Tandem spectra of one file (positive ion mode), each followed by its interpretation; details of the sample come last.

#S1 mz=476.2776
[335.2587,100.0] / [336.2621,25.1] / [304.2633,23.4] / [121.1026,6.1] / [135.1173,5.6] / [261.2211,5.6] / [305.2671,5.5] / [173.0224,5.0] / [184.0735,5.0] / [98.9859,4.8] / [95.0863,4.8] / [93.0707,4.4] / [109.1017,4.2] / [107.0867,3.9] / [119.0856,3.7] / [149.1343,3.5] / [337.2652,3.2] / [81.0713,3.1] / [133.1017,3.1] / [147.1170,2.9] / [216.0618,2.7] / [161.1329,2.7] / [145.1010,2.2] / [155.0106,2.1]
LPE 18:3, C23H42NO7P, [M+H]+; lysophosphatidylethanolamine by its class-specific fragments. tR 388 s.

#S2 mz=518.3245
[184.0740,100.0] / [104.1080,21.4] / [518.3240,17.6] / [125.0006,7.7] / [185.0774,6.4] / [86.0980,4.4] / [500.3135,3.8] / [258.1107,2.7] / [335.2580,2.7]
lysophosphatidylcholine; LPC 18:3; C26H48NO7P; [M+H]+. tR 391 s.

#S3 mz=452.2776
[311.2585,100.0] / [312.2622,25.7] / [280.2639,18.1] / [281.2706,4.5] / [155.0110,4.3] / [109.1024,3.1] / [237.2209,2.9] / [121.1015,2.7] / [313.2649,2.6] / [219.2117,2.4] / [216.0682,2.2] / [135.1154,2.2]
Fragments are those of a lysophosphatidylethanolamine. Mass fits LPE 16:1, C21H42NO7P, as [M+H]+. tR 393 s.

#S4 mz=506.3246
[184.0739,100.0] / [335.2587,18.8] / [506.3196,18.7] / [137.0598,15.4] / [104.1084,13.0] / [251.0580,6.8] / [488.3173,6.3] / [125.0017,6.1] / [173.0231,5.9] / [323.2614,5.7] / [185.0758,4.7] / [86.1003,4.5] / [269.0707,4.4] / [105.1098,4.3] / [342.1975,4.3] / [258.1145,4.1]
Fragments are those of a lysophosphatidylcholine. Mass fits LPC 17:2, C25H48NO7P, as [M+H]+. tR 394 s.

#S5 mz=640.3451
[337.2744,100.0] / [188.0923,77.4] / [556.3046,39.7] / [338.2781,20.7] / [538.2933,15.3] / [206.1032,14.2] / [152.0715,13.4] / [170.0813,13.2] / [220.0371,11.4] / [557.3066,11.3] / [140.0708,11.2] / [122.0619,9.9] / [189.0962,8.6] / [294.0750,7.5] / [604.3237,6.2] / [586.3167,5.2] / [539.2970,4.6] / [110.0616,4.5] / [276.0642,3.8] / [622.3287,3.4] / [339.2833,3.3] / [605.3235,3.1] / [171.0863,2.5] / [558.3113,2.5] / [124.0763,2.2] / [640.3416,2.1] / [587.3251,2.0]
Likely formula C29H54NO12P ([M+H]+, ion C29H55NO12P+). Class: Glycerophospholipids. Confidence 0.98. tR 398 s.
Chance of each structure for C29H54NO12P [M+H]+: CCCCCC=CCC=CCCCCCCCC(=O)OCC(O)COP(=O)(O)OCCNCC1(O)OCC(O)C(O)C1O 0.44; CCCCCC=CCC=CCCCCCCCC(=O)OC(CO)COP(=O)(O)OCCNCC1(O)OCC(O)C(O)C1O 0.27; Hexosyl LPE 18:2, CCCCCC=CCC=CCCCCCCCC(=O)OC(CO)COP(=O)(O)OCCNC1OC(CO)C(O)C(O)C1O 0.06; other 0.23

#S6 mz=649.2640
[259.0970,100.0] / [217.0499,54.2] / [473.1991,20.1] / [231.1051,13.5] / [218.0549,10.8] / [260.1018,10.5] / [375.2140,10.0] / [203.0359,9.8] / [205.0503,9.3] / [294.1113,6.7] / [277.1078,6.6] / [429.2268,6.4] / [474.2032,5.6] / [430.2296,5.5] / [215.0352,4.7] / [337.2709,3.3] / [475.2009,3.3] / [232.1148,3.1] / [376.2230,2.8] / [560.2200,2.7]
No annotation. tR 400 s.

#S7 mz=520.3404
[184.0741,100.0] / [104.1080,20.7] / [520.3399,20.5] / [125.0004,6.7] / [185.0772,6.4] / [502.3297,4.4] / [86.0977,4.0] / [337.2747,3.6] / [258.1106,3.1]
LPC 18:2, C26H50NO7P, [M+H]+; lysophosphatidylcholine by its class-specific fragments. tR 409 s.

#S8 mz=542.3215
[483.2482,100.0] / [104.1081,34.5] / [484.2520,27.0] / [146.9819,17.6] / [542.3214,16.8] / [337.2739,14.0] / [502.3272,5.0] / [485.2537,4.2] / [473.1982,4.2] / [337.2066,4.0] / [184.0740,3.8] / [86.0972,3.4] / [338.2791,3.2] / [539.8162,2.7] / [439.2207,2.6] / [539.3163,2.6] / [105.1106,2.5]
Likely formula C26H50NO7P ([M+Na]+, ion C26H50NNaO7P+). Class: Glycerophospholipids. Confidence 0.99. tR 409 s.

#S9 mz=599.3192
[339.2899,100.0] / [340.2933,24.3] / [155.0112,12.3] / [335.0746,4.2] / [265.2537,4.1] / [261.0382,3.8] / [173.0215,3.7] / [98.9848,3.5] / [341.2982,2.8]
Likely formula C27H51O12P ([M+H]+, ion C27H52O12P+). Class: Glycerophospholipids. Confidence 0.99. tR 415 s.

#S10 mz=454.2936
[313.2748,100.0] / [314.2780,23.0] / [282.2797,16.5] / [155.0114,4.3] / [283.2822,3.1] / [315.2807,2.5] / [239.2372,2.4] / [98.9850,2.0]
lysophosphatidylethanolamine; LPE 16:0; C21H44NO7P; [M+H]+. tR 417 s.

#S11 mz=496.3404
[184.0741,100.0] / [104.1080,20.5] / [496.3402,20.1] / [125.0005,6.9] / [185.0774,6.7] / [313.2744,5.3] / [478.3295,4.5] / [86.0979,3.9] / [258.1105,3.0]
Lipid: LPC 16:0 (C24H50NO7P, [M+H]+). The spectrum gives chain length, not branching or attachment site. tR 421 s.

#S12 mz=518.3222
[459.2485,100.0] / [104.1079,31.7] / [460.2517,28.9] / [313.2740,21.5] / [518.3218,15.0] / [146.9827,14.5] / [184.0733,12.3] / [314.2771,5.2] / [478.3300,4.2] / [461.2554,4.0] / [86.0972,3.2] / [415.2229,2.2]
Level 3: C24H50NO7P | [M+Na]+ | LPC 16:0 or isomer. Branching and the place of the chain on the backbone are not determined. (lysophosphatidylcholine). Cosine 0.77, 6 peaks. tR 421 s.

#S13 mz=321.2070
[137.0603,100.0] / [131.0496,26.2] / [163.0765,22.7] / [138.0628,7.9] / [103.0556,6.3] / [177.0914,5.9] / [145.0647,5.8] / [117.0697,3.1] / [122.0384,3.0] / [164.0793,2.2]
The ion is C19H29O4+. Confidence 1.00. tR 424 s.

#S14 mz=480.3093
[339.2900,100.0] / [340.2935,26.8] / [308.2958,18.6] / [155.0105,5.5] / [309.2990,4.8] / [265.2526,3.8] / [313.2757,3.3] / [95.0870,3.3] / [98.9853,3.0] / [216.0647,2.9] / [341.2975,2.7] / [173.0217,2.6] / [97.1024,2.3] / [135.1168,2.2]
lysophosphatidylethanolamine; LPE 18:1; C23H46NO7P; [M+H]+. tR 427 s.

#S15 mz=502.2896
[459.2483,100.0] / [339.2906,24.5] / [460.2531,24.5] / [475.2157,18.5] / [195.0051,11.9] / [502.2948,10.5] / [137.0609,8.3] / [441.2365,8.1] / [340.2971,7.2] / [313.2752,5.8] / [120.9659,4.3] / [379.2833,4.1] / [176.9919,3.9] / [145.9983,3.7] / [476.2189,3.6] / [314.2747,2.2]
Tentative: LPE 18:1 (C23H46NO7P, [M+Na]+). (lysophosphatidylethanolamine). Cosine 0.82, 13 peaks. tR 428 s.

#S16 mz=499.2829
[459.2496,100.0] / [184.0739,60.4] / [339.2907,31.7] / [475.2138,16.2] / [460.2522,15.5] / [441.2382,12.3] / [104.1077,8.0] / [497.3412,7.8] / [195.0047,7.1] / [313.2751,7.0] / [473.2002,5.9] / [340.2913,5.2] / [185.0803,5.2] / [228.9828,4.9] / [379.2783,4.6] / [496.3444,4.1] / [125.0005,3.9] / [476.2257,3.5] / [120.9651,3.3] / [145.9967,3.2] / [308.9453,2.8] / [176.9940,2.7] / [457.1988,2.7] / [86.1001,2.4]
No annotation. tR 428 s.

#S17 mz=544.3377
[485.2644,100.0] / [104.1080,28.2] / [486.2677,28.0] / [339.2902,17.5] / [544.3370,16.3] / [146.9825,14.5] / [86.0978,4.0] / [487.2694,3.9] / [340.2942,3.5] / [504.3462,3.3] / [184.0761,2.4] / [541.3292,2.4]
Likely formula C26H52NO7P ([M+Na]+, ion C26H52NNaO7P+). Class: Glycerophospholipids. Confidence 0.99. tR 431 s.

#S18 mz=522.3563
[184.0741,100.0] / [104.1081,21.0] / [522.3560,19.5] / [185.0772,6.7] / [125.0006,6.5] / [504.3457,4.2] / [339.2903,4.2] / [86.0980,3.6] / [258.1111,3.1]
[M+H]+ of LPC 18:1, C26H52NO7P (rule-based lipid annotation). tR 432 s.

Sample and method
Source given for the study: food metagenome
Mass spectrometer: maXis
Preparation in this study: Standard ethanol extraction of liquid foods; C18 reversed-phase UHPLC on a Bruker maXis Impact, positive polarity data-dependent MS/MS.
Sample metadata: method: C18 RP-UHPLC, positive mode, maXis Impact; material: Fruit_juice_NFS; extract: ethanol
Study: GFOP - Food - Plate8 normalLQ
Tags: Global FoodOmics, GFOP, food, beverage, liquid, metabolome
Accession: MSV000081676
